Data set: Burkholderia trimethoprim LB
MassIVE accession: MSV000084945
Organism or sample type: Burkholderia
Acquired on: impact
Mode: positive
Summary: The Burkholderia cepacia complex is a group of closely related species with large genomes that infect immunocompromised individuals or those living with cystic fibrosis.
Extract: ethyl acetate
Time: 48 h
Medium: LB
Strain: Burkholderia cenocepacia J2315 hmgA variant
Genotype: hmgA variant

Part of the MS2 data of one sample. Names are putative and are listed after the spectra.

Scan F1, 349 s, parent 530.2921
strong (>30%): 530.2990 [C27H40N5O6+ precursor] 229.1547 [C11H21N2O3+] 155.0810 [C7H11N2O2+] 127.0863 [C6H11N2O+] 70.0646 [C4H8N+]
medium (5-30%): 302.1489 [C16H20N3O3+] 230.1564 120.0800 [C8H10N+]
weak (<5%): 128.0880
Scan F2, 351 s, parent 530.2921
strong (>30%): 530.2960 [C27H40N5O6+ precursor] 229.1542 [C11H21N2O3+] 155.0813 [C7H11N2O2+] 127.0860 [C6H11N2O+]
medium (5-30%): 376.2218 [C20H30N3O4+ (loss of C7H10N2O2)] 302.1504 230.1572 128.0893 120.0809 [C8H10N+] 70.0646 [C4H8N+]
weak (<5%): 284.1394 [C16H18N3O2+]
Scan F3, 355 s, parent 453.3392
strong (>30%): 227.1751 [C12H23N2O2+]
medium (5-30%): 420.1660 228.1776 199.1804 [C11H23N2O+] 182.1529 [C11H20NO+] 154.1577 [C10H20N+] 86.0960 [C5H12N+]
Scan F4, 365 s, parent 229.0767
strong (>30%): 229.0782 [C13H13N2S+ precursor] 214.0551 [C12H10N2S+•]
medium (5-30%): 227.1739 215.0583 182.0827 [C12H10N2+•] 181.0754 [C12H9N2+ (loss of CH4S)] 122.0830
weak (<5%): 173.0276 107.0487 86.0956
Scan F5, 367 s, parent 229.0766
strong (>30%): 229.0790 [C13H13N2S+ precursor] 214.0552 [C12H10N2S+•]
medium (5-30%): 215.0585 182.0836 [C12H10N2+•] 181.0755 [C12H9N2+ (loss of CH4S)]
weak (<5%): 227.0814 216.0514 154.0643 [C11H8N+ (loss of C2H5NS)] 122.0831
Scan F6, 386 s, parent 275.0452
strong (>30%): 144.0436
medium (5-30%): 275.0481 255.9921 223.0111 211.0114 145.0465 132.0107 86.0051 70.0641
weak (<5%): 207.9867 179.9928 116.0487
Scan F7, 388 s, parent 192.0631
strong (>30%): 146.0593 [C9H8NO+ (loss of CH2O2)]
medium (5-30%): 192.0646 [C10H10NO3+ precursor] 174.0544 [C10H8NO2+ (loss of H2O)] 150.0547 [C8H8NO2+ (loss of C2H2O)] 147.0618 132.0437 [C8H6NO+ (loss of C2H4O2)] 128.0481 120.0435 [C7H6NO+ (loss of C3H4O2)] 118.0649 [C8H8N+ (loss of C2H2O3)] 104.0489 [C7H6N+ (loss of C3H4O3)] 99.0068 [C4H3O3+ (loss of C6H7N)] 94.0644 [C6H8N+ (loss of C4H2O3)] 92.0494 [C6H6N+ (loss of C4H4O3)] 91.0534 [C7H7+ (loss of C3H3NO3)] 77.0377 [C6H5+ (loss of C4H5NO3)]
Scan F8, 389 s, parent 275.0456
strong (>30%): 144.0436 [C9H6NO+ (loss of C4H5NO2S)]
medium (5-30%): 275.0468 [C13H11N2O3S+ precursor] 145.0467 132.0102 [C4H6NO2S+ (loss of C9H5NO)] 86.0049 [C3H4NS+ (loss of C10H7NO3)]
weak (<5%): 255.2068
Scan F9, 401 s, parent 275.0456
strong (>30%): 144.0435 [C9H6NO+ (loss of C4H5NO2S)]
medium (5-30%): 275.0480 [C13H11N2O3S+ precursor] 145.0475 132.0108 [C4H6NO2S+ (loss of C9H5NO)] 124.0220 [C6H6NS+ (loss of C7H5NO3)]
weak (<5%): 86.0053 [C3H4NS+ (loss of C10H7NO3)]
Scan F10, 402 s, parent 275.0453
strong (>30%): 144.0435 [C9H6NO+ (loss of C4H5NO2S)]
medium (5-30%): 275.0468 [C13H11N2O3S+ precursor] 255.9905 145.0471 132.0107 [C4H6NO2S+ (loss of C9H5NO)] 124.0205 [C6H6NS+ (loss of C7H5NO3)] 86.0047 [C3H4NS+ (loss of C10H7NO3)]
weak (<5%): 231.9909 116.0481
Scan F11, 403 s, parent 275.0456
strong (>30%): 144.0436 [C9H6NO+ (loss of C4H5NO2S)]
medium (5-30%): 275.0476 [C13H11N2O3S+ precursor] 231.9907 145.0460 132.0106 [C4H6NO2S+ (loss of C9H5NO)] 124.0216 [C6H6NS+ (loss of C7H5NO3)]
weak (<5%): 86.0039
Scan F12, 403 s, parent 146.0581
strong (>30%): 146.0592 [C9H8NO+ precursor]
medium (5-30%): 128.0497 [C9H6N+ (loss of H2O)] 118.0646 [C8H8N+ (loss of CO)] 117.0562 [C8H7N+•] 115.0529 103.0534 [C8H7+ (loss of HNCO)] 91.0535 [C7H7+ (loss of C2HNO)] 77.0378 [C6H5+ (loss of C3H3NO)]
Scan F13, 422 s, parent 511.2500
strong (>30%): 283.1082 255.1132 [C15H15N2O2+] 227.1181 [C14H15N2O+]
medium (5-30%): 380.1617 284.1107 256.1165 229.1553 228.1213 130.0650 [C9H8N+] 70.0648 [C4H8N+]
Scan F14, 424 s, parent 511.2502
strong (>30%): 283.1082 255.1132 [C15H15N2O2+] 227.1179 [C14H15N2O+]
medium (5-30%): 380.1613 284.1116 256.1170 229.1550 [C11H21N2O3+] 228.1216 130.0647 [C9H8N+] 70.0645 [C4H8N+]
Scan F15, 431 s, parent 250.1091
strong (>30%): 250.1120 [C11H16N5S+ precursor] 182.0491 [C6H8N5S+ (loss of C5H8)] 134.0452 [C5H4N5+ (loss of C6H12S)]
medium (5-30%): 194.0487 [C7H8N5S+ (loss of C4H8)] 183.0519 165.0222 [C6H5N4S+ (loss of C5H11N)]
weak (<5%): 184.0470
Scan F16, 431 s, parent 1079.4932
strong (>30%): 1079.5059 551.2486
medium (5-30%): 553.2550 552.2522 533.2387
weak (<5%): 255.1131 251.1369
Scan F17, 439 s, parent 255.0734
strong (>30%): 255.0755 [C14H11N2O3+ precursor] 237.0649 [C14H9N2O2+ (loss of H2O)] 227.0809 [C13H11N2O2+ (loss of CO)] 209.0701 [C13H9N2O+ (loss of CH2O2)] 181.0749 [C12H9N2+ (loss of C2H2O3)]
medium (5-30%): 238.0678 228.0849 210.0734 182.0793 182.0594 [C12H8NO+ (loss of C2H3NO2)] 154.0644 [C11H8N+ (loss of C3H3NO3)] 144.0444 [C9H6NO+ (loss of C5H5NO2)]
Scan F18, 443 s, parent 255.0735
strong (>30%): 255.0761 [C14H11N2O3+ precursor] 237.0652 [C14H9N2O2+ (loss of H2O)] 227.0811 [C13H11N2O2+ (loss of CO)] 209.0702 [C13H9N2O+ (loss of CH2O2)] 181.0753 [C12H9N2+ (loss of C2H2O3)]
medium (5-30%): 253.1420 238.0682 228.0841 210.0739 182.0784 182.0594 [C12H8NO+ (loss of C2H3NO2)] 154.0643 [C11H8N+ (loss of C3H3NO3)]
Scan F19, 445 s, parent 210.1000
strong (>30%): 210.1018 [C13H12N3+ precursor]
medium (5-30%): 193.0757 [C13H9N2+ (loss of NH3)] 183.0910 [C12H11N2+ (loss of HCN)] 169.0753 [C11H9N2+ (loss of C2H3N)] 154.0715 143.0600 [C9H7N2+ (loss of C4H5N)] 142.0647 [C10H8N+ (loss of C3H4N2)] 117.0568 [C8H7N+•] 115.0533 [C9H7+ (loss of C4H5N3)] 98.0591 86.0955 70.0644
weak (<5%): 195.0775 194.0738 182.0832 [C12H10N2+•] 168.0677 [C11H8N2+•] 156.0797 [C11H10N+ (loss of C2H2N2)] 155.0602 [C10H7N2+ (loss of C3H5N)]
Scan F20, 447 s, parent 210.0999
strong (>30%): 210.1018 [C13H12N3+ precursor]
medium (5-30%): 195.0786 [C12H9N3+•] 193.0753 [C13H9N2+ (loss of NH3)] 183.0907 [C12H11N2+ (loss of HCN)] 169.0749 [C11H9N2+ (loss of C2H3N)] 154.0714 143.0598 [C9H7N2+ (loss of C4H5N)] 142.0643 [C10H8N+ (loss of C3H4N2)] 117.0567 [C8H7N+•] 115.0535 [C9H7+ (loss of C4H5N3)] 98.0595 86.0956 70.0647
weak (<5%): 182.0827 [C12H10N2+•] 170.0786 168.0678 [C11H8N2+•] 167.0608 [C11H7N2+ (loss of C2H5N)] 138.1270

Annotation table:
F1 (530.2921): C27H40N5O6+; most likely C27H39N5O6 as [M+H]+. No structure assigned. Likely class: Polypeptides. Confidence 0.99.
Ranked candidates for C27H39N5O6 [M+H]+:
  CCC(C)C(NC(=O)C1CCCN1C(=O)C(Cc1ccccc1)NC(=O)C1CCCN1C(=O)CN)C(=O)O (49%)
  CC(C)CC(NC(=O)C1CCCN1C(=O)C(Cc1ccccc1)NC(=O)C1CCCN1C(=O)CN)C(=O)O (21%)
  other (30%)
F2 (530.2921): C27H40N5O6+; most likely C27H39N5O6 as [M+H]+. No structure assigned. Likely class: Polypeptides. Confidence 1.00.
Ranked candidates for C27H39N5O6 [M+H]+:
  CCC(C)C(NC(=O)C1CCCN1C(=O)C(Cc1ccccc1)NC(=O)C1CCCN1C(=O)CN)C(=O)O (49%)
  CC(C)CC(NC(=O)C1CCCN1C(=O)C(Cc1ccccc1)NC(=O)C1CCCN1C(=O)CN)C(=O)O (21%)
  other (30%)
F3 (453.3392): The ion is C24H45N4O4+. Likely class: Carboxylic acids and derivatives. Confidence 1.00.
F4 (229.0767): C13H13N2S+; most likely C13H12N2S as [M+H]+. No structure assigned. Confidence 0.98.
Ranked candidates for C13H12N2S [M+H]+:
  1-methyl-4-methylthio-beta-carboline, CSc1cnc(C)c2[nH]c3ccccc3c12 (38%)
  CSc1ccc2c(c1)[nH]c1c(C)nccc12 (in silico) (3%)
  CSc1cc2c([nH]c3ccccc32)c(C)n1 (in silico) (3%)
  other (56%)
F5 (229.0766): C13H13N2S+; most likely C13H12N2S as [M+H]+. No structure assigned. Confidence 0.99.
Ranked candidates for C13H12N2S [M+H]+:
  1-methyl-4-methylthio-beta-carboline, CSc1cnc(C)c2[nH]c3ccccc3c12 (38%)
  CSc1ccc2c(c1)[nH]c1c(C)nccc12 (in silico) (3%)
  CSc1cc2c([nH]c3ccccc32)c(C)n1 (in silico) (3%)
  other (56%)
F6 (275.0452): Unknown.
F7 (192.0631): The ion is C10H10NO3+.
F8 (275.0456): C13H11N2O3S+; most likely C13H10N2O3S as [M+H]+. No structure assigned.
Ranked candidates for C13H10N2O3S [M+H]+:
  Indolokine A4, O=C(C1=NC(C(=O)O)CS1)c1c[nH]c2ccccc12 (49%)
  other (51%)
F9 (275.0456): C13H11N2O3S+; most likely C13H10N2O3S as [M+H]+. No structure assigned. Confidence 0.98.
Ranked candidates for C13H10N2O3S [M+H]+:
  Indolokine A4, O=C(C1=NC(C(=O)O)CS1)c1c[nH]c2ccccc12 (49%)
  other (51%)
F10 (275.0453): C13H11N2O3S+; most likely C13H10N2O3S as [M+H]+. No structure assigned.
Ranked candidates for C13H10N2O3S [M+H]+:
  Indolokine A4, O=C(C1=NC(C(=O)O)CS1)c1c[nH]c2ccccc12 (49%)
  other (51%)
F11 (275.0456): C13H11N2O3S+; most likely C13H10N2O3S as [M+H]+. No structure assigned. Confidence 0.98.
Ranked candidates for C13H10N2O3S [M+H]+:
  Indolokine A4, O=C(C1=NC(C(=O)O)CS1)c1c[nH]c2ccccc12 (49%)
  other (51%)
F12 (146.0581): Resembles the [M+H]+ spectrum of 2-Naphthalenol (Oc1ccc2ccccc2c1, m/z 145.0648); the precursor differs by +N -CH. 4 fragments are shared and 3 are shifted. Ion C9H8NO+, neutral C9H7NO. Treat the relationship as a lead only.
F13 (511.2500): C27H35N4O6+; most likely C27H34N4O6 as [M+H]+. No structure assigned.
F14 (511.2502): C27H35N4O6+; most likely C27H34N4O6 as [M+H]+. No structure assigned.
F15 (250.1091): C11H16N5S+; most likely C11H15N5S as [M+H]+. No structure assigned. Likely class: Imidazopyrimidines.
Ranked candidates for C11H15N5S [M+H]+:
  N-(3-methylbut-2-enyl)-2-methylsulfanyl-7H-purin-6-amine, CSc1nc(NCC=C(C)C)c2[nH]cnc2n1 (34%)
  other (66%)
F16 (1079.4932): Not annotated.
F17 (255.0734): C14H11N2O3+; most likely C14H10N2O3 as [M+H]+. No structure assigned.
Ranked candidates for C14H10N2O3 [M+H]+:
  9H-Pyrido(3,4-b)indole-3-carboxylic acid, 1-acetyl-, CC(=O)c1nc(C(=O)O)cc2c1[nH]c1ccccc12 (15%)
  O=C(O)c1cc2c([nH]c3ccccc32)c(C=CO)n1 (in silico) (10%)
  other (75%)
F18 (255.0735): C14H11N2O3+; most likely C14H10N2O3 as [M+H]+. No structure assigned.
Ranked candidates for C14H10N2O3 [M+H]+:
  9H-Pyrido(3,4-b)indole-3-carboxylic acid, 1-acetyl-, CC(=O)c1nc(C(=O)O)cc2c1[nH]c1ccccc12 (15%)
  O=C(O)c1cc2c([nH]c3ccccc32)c(C=CO)n1 (in silico) (10%)
  other (75%)
F19 (210.1000): The ion is C13H12N3+.
F20 (210.0999): The ion is C13H12N3+.
